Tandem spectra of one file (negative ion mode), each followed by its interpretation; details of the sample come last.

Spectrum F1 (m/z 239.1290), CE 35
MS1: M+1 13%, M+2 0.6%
strong (>30%): 195.1386 [C12H19O2- loss of CO2] 154.0632 [C8H10O3-•]
medium (5-30%): 139.0397 [C7H7O3-] 101.0605 [C5H9O2-] 109.0656 [C7H9O-] 167.1437 [C11H19O- loss of C2O3] 111.0812 [C7H11O-] 138.0681 179.1076 [C11H15O2- loss of C2H4O2]
weak (<5%): 96.9598 95.0497 239.1288 [precursor] 223.0277 182.0582 91.0216 78.9589 234.0429 65.9339 54.9866 102.9562
Interpretation: Likely formula C13H20O4 ([M-H]-, ion C13H19O4-). Retention 575 s.
Chance of each structure for C13H20O4 [M-H]-: CC(C)CC(=O)C1=C(O)C(CC(C)C)OC1=O 7%; CC(C)(C)C(=O)C1(O)OC(=O)C=C1C(C)(C)C (in silico) 7%; none of these 86%

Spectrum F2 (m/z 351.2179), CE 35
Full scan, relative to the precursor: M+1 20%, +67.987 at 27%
strong (>30%): 271.2065 [C19H27O- loss of CH4O4] 333.2070 [C20H29O4- loss of H2O] 189.1282 [C13H17O-] 315.1961 [C20H27O3- loss of 2 H2O] 113.0969 [C7H13O-] 109.0656 [C7H9O-] 175.1126 [C12H15O-]
medium (5-30%): 235.1339 [C14H19O3-] 233.1183 [C14H17O3-] 57.0343 [C3H5O-] 59.0135 [C2H3O2-] 121.0654 [C8H9O-] 163.1124 [C11H15O-] 95.0499 [C6H7O-] 204.1157 [C13H16O2-•] 135.0811 [C9H11O-] 191.1437 [C13H19O-] 207.1026 [C12H15O3-] 107.0498 [C7H7O-] 137.0968 [C9H13O-] 203.1438 [C14H19O-] 206.1308
Interpretation: [M-H]- of Prostaglandin E2 (C20H32O5); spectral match. OC(=O)CCCC=CCC1C(=O)CC(O)C1C=CC(O)CCCCC The isomer prostaglandin h2 (CCCCCC(O)C=CC1C2CC(OO2)C1CC=CCCCC(=O)O) fits about as well. (Lipids and lipid-like molecules > Fatty Acyls). Retention 563 s.

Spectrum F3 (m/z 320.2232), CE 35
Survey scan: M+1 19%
strong (>30%): 100.0401 [C4H6NO2-] 320.2226 [precursor] 102.0557 [C4H8NO2-]
weak (<5%): 82.0297 [C4H4NO-] 135.8261 260.9743 120.0670 52.0395 85.0917 209.2314 127.8546
Interpretation: Likely formula C19H31NO3 ([M-H]-, ion C19H30NO3-). Class: Benzene and substituted derivatives. Retention 579 s.
Chance of each structure for C19H31NO3 [M-H]-: CC(C)(C)c1cc(CCC(=O)NCCO)cc(C(C)(C)C)c1O 49%; none of these 51%

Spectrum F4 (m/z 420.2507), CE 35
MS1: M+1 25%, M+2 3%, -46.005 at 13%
strong (>30%): 374.2448 [C21H32N3O3- loss of CH2O2]
weak (<5%): 375.2480
Interpretation: The ion is C22H34N3O5-. Class: Benzene and substituted derivatives. Retention 567 s.

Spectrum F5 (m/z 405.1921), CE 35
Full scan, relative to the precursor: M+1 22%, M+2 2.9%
strong (>30%): 329.1754 [C20H25O4- loss of C2H4O3] 137.0604 [C8H9O2-]
medium (5-30%): 301.1806 [C19H25O3-] 311.1648 [C20H23O3- loss of C2H6O4] 109.0659 [C7H9O-] 125.0608 [C7H9O2-]
weak (<5%): 136.0527 299.1651 [C19H23O3-] 197.7788 118.9945
Interpretation: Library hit: Cortisone; C21H28O5; [M+HCOO]-; CC12CCC(=O)C=C1CCC1C2C(=O)CC2(C)C1CCC2(O)C(=O)CO. Class: Lipids and lipid-like molecules / Steroids and steroid derivatives. Retention 529 s.

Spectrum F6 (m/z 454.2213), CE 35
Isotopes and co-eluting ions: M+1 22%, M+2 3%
strong (>30%): 181.0268 [C5H10O5P-] 151.0162 [C4H8O4P-]
medium (5-30%): 62.9638
weak (<5%): 387.4157 273.8486 346.1405 81.9396 132.8925 95.0046
Interpretation: Ion C19H37NO9P-; neutral C19H38NO9P, RDBE 2; structure open. Retention 525 s.

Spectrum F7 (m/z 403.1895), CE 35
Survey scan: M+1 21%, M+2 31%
strong (>30%): 78.9588 [CClO2-] 275.1638 [C17H23O3-] 367.2138 231.1758 [C16H23O-]
medium (5-30%): 362.2179 153.9497 380.3506 62.0441 62.8910
Interpretation: Likely formula C20H32O6 ([M+Cl]-, ion C20H32ClO6-). This ion alone may not settle the call. Retention 570 s.

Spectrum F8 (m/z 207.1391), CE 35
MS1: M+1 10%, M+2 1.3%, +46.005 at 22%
strong (>30%): 207.1389 [precursor] 73.0292 [C3H5O2-]
medium (5-30%): 161.0453 59.0136 [C2H3O2-] 152.0840 [C9H12O2-•] 79.9571 85.0291 [C4H5O2-]
Interpretation: Likely formula C13H20O2 ([M-H]-, ion C13H19O2-). Retention 572 s.

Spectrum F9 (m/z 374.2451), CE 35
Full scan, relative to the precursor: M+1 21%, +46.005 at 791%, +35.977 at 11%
strong (>30%): 374.2446 [precursor]
medium (5-30%): 232.1088 [C12H14N3O2-]
weak (<5%): 290.1871 [C16H24N3O2- loss of C5H8O] 289.1796 [C18H25O3- loss of C3H7N3] 316.1665 [C17H22N3O3- loss of C4H10] 101.0604 [C5H9O2-] 358.2129 [C20H28N3O3- loss of CH4]
Interpretation: The ion is C21H32N3O3-. Class: Benzene and substituted derivatives. Retention 568 s.

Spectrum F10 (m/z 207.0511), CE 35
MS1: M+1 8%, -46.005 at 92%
strong (>30%): 73.0291 [C3H5O2-] 161.0450 [C6H9O5- loss of CH2O2] 101.0242 [C4H5O3-] 59.0136 [C2H3O2-]
medium (5-30%): 133.1412 189.8926 146.0232 83.0932
Interpretation: The ion is C7H11O7-. Retention 551 s.

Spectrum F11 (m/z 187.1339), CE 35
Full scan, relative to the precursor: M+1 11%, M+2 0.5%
strong (>30%): 141.1281 [C9H17O- loss of CH2O2] 187.1336 [precursor]
medium (5-30%): 139.1125 [C9H15O- loss of CH4O2]
weak (<5%): 169.1232 107.0499 185.1179 113.0969
Interpretation: The ion is C10H19O3-. Class: Fatty Acyls. Retention 581 s.

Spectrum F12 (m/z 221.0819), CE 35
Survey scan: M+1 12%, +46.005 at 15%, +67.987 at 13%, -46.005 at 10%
strong (>30%): 71.0500 [C4H7O-] 69.0342 [C4H5O-] 121.0290 [C7H5O2-] 101.9408
medium (5-30%): 95.0676 58.0787
Interpretation: The ion is C12H13O4-. Class: Benzene and substituted derivatives. Retention 549 s.

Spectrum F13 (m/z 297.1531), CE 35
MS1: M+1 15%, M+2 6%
strong (>30%): 297.1526 [precursor] 183.0119 [C8H7O3S-]
medium (5-30%): 184.0199 [C8H8O3S-•] 197.0276 [C9H9O3S-]
weak (<5%): 79.9571 96.9596 204.9905 70.0145 147.1569
Interpretation: Likely formula C16H26O3S ([M-H]-, ion C16H25O3S-). Class: Benzene and substituted derivatives. Retention 545 s.
Chance of each structure for C16H26O3S [M-H]-: 4-decan-3-ylbenzenesulfonic acid, CCCCCCCC(CC)c1ccc(S(=O)(=O)O)cc1 19%; 4-decan-2-ylbenzenesulfonic acid, CCCCCCCCC(C)c1ccc(S(=O)(=O)O)cc1 7%; 4-decylbenzenesulfonic acid, CCCCCCCCCCc1ccc(S(=O)(=O)O)cc1 5%; 4-decan-5-ylbenzenesulfonic acid, CCCCCC(CCCC)c1ccc(S(=O)(=O)O)cc1 4%; C10-LAS, CCCCCCC(CCC)c1ccc(S(=O)(=O)O)cc1 4%; none of these 61%

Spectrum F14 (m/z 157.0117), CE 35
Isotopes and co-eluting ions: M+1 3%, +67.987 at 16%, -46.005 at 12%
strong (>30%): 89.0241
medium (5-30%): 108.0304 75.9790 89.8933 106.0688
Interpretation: Unassigned. Retention 514 s.

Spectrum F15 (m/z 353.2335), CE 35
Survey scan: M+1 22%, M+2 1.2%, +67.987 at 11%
strong (>30%): 335.2227 [C20H31O4- loss of H2O] 353.2333 [precursor] 113.0969 [C7H13O-] 209.1178 [C12H17O3-] 96.9597 317.2122 [C20H29O3- loss of 2 H2O]
medium (5-30%): 57.0342 [C3H5O-] 229.2664 222.8829 59.9220 183.0118 89.9999 53.9657
Interpretation: Likely formula C20H34O5 ([M-H]-, ion C20H33O5-). Retention 568 s.
Chance of each structure for C20H34O5 [M-H]-: 13,14-dihydro-15-keto Prostaglandin E1, CCCCCC(=O)CCC1C(O)CC(=O)C1CCCCCCC(=O)O 13%; 13,14-dihydro-15-keto Prostaglandin D1, CCCCCC(=O)CCC1C(=O)CC(O)C1CCCCCCC(=O)O 5%; 13,14-dihydro-15-keto-PGF2alpha (LMFA03010027), CCCCCC(=O)CCC1C(O)CC(O)C1CC=CCCCC(=O)O 4%; none of these 78%

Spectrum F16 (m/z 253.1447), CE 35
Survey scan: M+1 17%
strong (>30%): 207.1383 [C13H19O2- loss of CH2O2] 253.1443 [precursor]
medium (5-30%): 207.1286 221.0814 120.8690 120.8594 52.0648 116.8624
Interpretation: The ion is C14H21O4-. Retention 551 s.

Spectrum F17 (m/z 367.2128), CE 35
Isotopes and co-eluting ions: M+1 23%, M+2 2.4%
strong (>30%): 275.1651 [C17H23O3- loss of C3H8O3] 231.1752 [C16H23O-] 83.0135 [C4H3O2-]
medium (5-30%): 175.1125 [C12H15O-] 177.1281 [C12H17O-] 174.1047 [C12H14O-•] 218.0946 [C13H14O3-•] 59.0135 [C2H3O2-] 193.1595 [C13H21O-] 91.0398 [C3H7O3-]
weak (<5%): 247.1704 [C16H23O2-] 136.0889 89.0241 367.2109 [precursor] 249.1857 190.0998 71.0135 149.0970 276.1681 293.1754 96.9597 192.1154
Interpretation: The ion is C20H31O6-. Class: Prenol lipids. Retention 567 s.

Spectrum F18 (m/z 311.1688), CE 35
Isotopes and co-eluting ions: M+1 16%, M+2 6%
strong (>30%): 311.1684 [precursor] 183.0119 [C8H7O3S-]
medium (5-30%): 174.9558 146.9609 184.0197 [C8H8O3S-•]
weak (<5%): 118.9660 197.0274 [C9H9O3S-] 61.9880 170.0043 198.0353 309.1871 119.0503 75.1077 165.1810 202.1181 73.0305
Interpretation: The ion is C17H27O3S-. Class: Benzene and substituted derivatives. Retention 543 s.

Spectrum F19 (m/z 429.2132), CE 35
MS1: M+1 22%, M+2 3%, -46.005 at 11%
strong (>30%): 247.1701 [C16H23O2-] 99.0084 [C4H3O3-] 190.0996 [C12H14O2-•]
medium (5-30%): 191.0560 [C7H11O6-]
weak (<5%): 291.1596 248.1738 117.0190 91.0398 61.9880 209.1544 55.0187 193.1599 202.8089 414.3862 249.0668 139.8436 152.0835 388.7435 187.1284 207.1481 309.1701 94.9063
Interpretation: Ion formula probably C21H33O9-. Retention 565 s.

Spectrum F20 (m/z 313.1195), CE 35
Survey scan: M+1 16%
strong (>30%): 313.1191 [precursor] 285.1243 [C16H17N2O3- loss of CO]
medium (5-30%): 213.1032 [C13H13N2O-] 269.1290 [C16H17N2O2- loss of CO2] 251.1182 [C16H15N2O- loss of CH2O3] 59.0135 [C2H3O2-] 122.0608 [C7H8NO-] 241.0983 [C14H13N2O2- loss of C3H4O2] 241.1344 [C15H17N2O- loss of C2O3] 235.0876 [C15H11N2O- loss of C2H6O3] 200.0549
weak (<5%): 309.9659 134.0614 [C8H8NO-] 185.0079 82.9770 121.0525 [C7H7NO-•] 94.8631 68.0126 70.0400 55.0848
Interpretation: Likely formula C17H18N2O4 ([M-H]-, ion C17H17N2O4-). Retention 554 s.
Chance of each structure for C17H18N2O4 [M-H]-: C=CC1=C(C)C(=O)NC1=Cc1[nH]c(C=O)c(CCC(=O)O)c1C 29%; C=CC1=C(C)C(=Cc2[nH]c(C=O)c(CCC(=O)O)c2C)NC1=O 15%; none of these 56%

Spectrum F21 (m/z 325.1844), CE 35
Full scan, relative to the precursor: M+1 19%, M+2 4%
strong (>30%): 325.1840 [precursor] 183.0118 [C8H7O3S-]
medium (5-30%): 167.1075 [C10H15O2-] 281.1756 184.0197 [C8H8O3S-•]
weak (<5%): 59.0135 [C2H3O2-] 180.1154 237.1859 [C15H25O2- loss of C3H4OS] 211.0977 79.9571 197.0276 [C9H9O3S-] 233.0108 215.0366 71.0876 57.0136 296.9108 257.9124 52.0532
Interpretation: Likely formula C18H30O3S ([M-H]-, ion C18H29O3S-). Class: Benzene and substituted derivatives. Retention 547 s.
Chance of each structure for C18H30O3S [M-H]-: 4-dodecan-2-ylbenzenesulfonic acid, CCCCCCCCCCC(C)c1ccc(S(=O)(=O)O)cc1 24%; 4-dodecan-3-ylbenzenesulfonic acid, CCCCCCCCCC(CC)c1ccc(S(=O)(=O)O)cc1 23%; Dodecylbenzenesulfonic acid, CCCCCCCCCCCCc1ccc(S(=O)(=O)O)cc1 5%; none of these 48%

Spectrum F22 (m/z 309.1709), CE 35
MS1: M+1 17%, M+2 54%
strong (>30%): 99.0084 [C4H3O3-] 209.1544 [C13H21O2-] 152.0839 [C9H12O2-•]
medium (5-30%): 309.1707 [precursor] 151.0397 [C8H7O3-] 265.1807 [C16H25O3- loss of CO2] 190.0996
weak (<5%): 117.0189 [C4H5O4-] 137.0604 96.9598 73.0292 252.1004 247.1699 55.0186 208.1102 153.0921 95.0134 291.1602 80.9648 193.0863 180.0789
Interpretation: The ion is C17H25O5-. Retention 575 s.

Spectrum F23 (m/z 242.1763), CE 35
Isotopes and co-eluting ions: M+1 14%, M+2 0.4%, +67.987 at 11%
strong (>30%): 242.1758 [precursor] 181.1594 [C12H21O- loss of CH3NO2] 225.1493 [C13H21O3- loss of NH3]
medium (5-30%): 146.9608 174.9557 118.9658 224.1651 [C13H22NO2- loss of H2O]
weak (<5%): 198.1859 [C12H24NO- loss of CO2] 57.0343 132.9820 160.9765 58.0294 103.9304 148.0557
Interpretation: Likely formula C13H25NO3 ([M-H]-, ion C13H24NO3-). Class: Fatty Acyls. Retention 554 s.
Chance of each structure for C13H25NO3 [M-H]-: 13-amino-13-oxotridecanoic acid, NC(=O)CCCCCCCCCCCC(=O)O (in silico) 17%; none of these 83%

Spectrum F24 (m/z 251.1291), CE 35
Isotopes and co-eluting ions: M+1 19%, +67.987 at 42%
strong (>30%): 207.1023 [C12H15O3- loss of C2H4O] 179.1074 [C11H15O2- loss of C3H4O2] 109.0292 [C6H5O2-] 122.0370 [C7H6O2-•]
medium (5-30%): 81.0343 [C5H5O-] 150.0322 [C8H6O3-•] 189.1286 [C13H17O- loss of CH2O3] 59.0135 [C2H3O2-] 177.0556 [C10H9O3- loss of C4H10O]
weak (<5%): 149.0437 132.0576 60.9851 143.0271 52.0734 143.0197
Interpretation: Likely formula C14H20O4 ([M-H]-, ion C14H19O4-). Retention 556 s.
Chance of each structure for C14H20O4 [M-H]-: Frequentin, CCCC=CC=CC1CC(O)C(O)C(=O)C1C=O 30%; CC1CCCCC2C(=O)C=CC(O)C2CC(=O)O1 13%; Violaceoid F, CCCCCC=CC1=C(CO)C(=O)C2OC2C1O 3%; none of these 54%

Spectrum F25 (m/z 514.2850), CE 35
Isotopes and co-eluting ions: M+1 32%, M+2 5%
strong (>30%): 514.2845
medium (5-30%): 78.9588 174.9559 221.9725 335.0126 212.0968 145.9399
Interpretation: No annotation. Retention 546 s.

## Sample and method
Source: Homo sapiens
Acquired on: Thermo Fusion Tribrid Orbitrap
Treatment: none (non-IBD control)
Clinical group: non-IBD control
Material: colon biopsy
Sample metadata: sample source: Biopsy; factor: Control; chromatography: Reversed phase; ACQUITY UPLC CSH C18 (100 x 1 mm, 1.7 um)
Title: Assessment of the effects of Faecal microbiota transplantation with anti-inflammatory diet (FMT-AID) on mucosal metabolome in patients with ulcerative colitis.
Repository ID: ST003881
